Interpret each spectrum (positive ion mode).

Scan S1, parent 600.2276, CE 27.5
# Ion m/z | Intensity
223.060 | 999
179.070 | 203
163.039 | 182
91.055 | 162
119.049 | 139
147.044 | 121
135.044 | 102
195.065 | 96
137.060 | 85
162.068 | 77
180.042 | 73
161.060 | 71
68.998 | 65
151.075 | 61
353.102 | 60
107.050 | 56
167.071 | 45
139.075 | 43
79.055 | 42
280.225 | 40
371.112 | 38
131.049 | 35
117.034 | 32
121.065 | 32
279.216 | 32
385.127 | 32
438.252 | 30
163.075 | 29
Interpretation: C27H38NO14+; most likely C27H34O14 as [M+NH4]+. No structure assigned.
Assigned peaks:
68.998 = C3HO2+
79.055 = C6H7+
91.055 = C7H7+
107.050 = C7H7O+
119.049 = C8H7O+
135.044 = C8H7O2+
137.060 = C8H9O2+
139.075 = C8H11O2+
147.044 = C9H7O2+
151.075 = C9H11O2+
161.060 = C10H9O2+
163.039 = C9H7O3+
167.071 = C9H11O3+
179.070 = C10H11O3+
195.065 = C10H11O4+
223.060 = C11H11O5+

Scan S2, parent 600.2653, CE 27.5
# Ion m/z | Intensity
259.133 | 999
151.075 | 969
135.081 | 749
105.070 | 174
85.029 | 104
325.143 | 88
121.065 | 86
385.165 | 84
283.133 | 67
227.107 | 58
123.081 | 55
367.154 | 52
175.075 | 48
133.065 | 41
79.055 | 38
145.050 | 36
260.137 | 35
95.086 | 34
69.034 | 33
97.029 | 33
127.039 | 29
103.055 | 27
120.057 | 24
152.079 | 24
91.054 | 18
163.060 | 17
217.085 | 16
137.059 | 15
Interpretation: C28H42NO13+; most likely C28H38O13 as [M+NH4]+. No structure assigned. Likely class: Stilbenes.
Assigned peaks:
85.029 = C4H5O2+
105.070 = C8H9+
121.065 = C8H9O+
123.081 = C8H11O+
133.065 = C9H9O+
135.081 = C9H11O+
151.075 = C9H11O2+
175.075 = C11H11O2+
227.107 = C15H15O2+
259.133 = C16H19O3+
283.133 = C18H19O3+
325.143 = C20H21O4+

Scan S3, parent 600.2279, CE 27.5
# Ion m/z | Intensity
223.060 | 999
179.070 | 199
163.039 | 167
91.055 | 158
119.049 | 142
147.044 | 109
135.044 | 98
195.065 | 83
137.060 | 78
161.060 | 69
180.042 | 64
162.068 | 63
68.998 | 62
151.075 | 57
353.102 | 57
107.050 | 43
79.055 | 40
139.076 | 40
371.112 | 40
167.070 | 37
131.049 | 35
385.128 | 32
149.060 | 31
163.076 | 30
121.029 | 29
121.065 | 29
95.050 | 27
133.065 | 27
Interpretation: C27H38NO14+; most likely C27H34O14 as [M+NH4]+. No structure assigned.
Assigned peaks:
68.998 = C3HO2+
79.055 = C6H7+
91.055 = C7H7+
107.050 = C7H7O+
119.049 = C8H7O+
135.044 = C8H7O2+
137.060 = C8H9O2+
139.076 = C8H11O2+
147.044 = C9H7O2+
151.075 = C9H11O2+
161.060 = C10H9O2+
163.039 = C9H7O3+
179.070 = C10H11O3+
195.065 = C10H11O4+
223.060 = C11H11O5+

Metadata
Study organism: Stemona japonica
Mass spectrometer: Q Exactive
Project: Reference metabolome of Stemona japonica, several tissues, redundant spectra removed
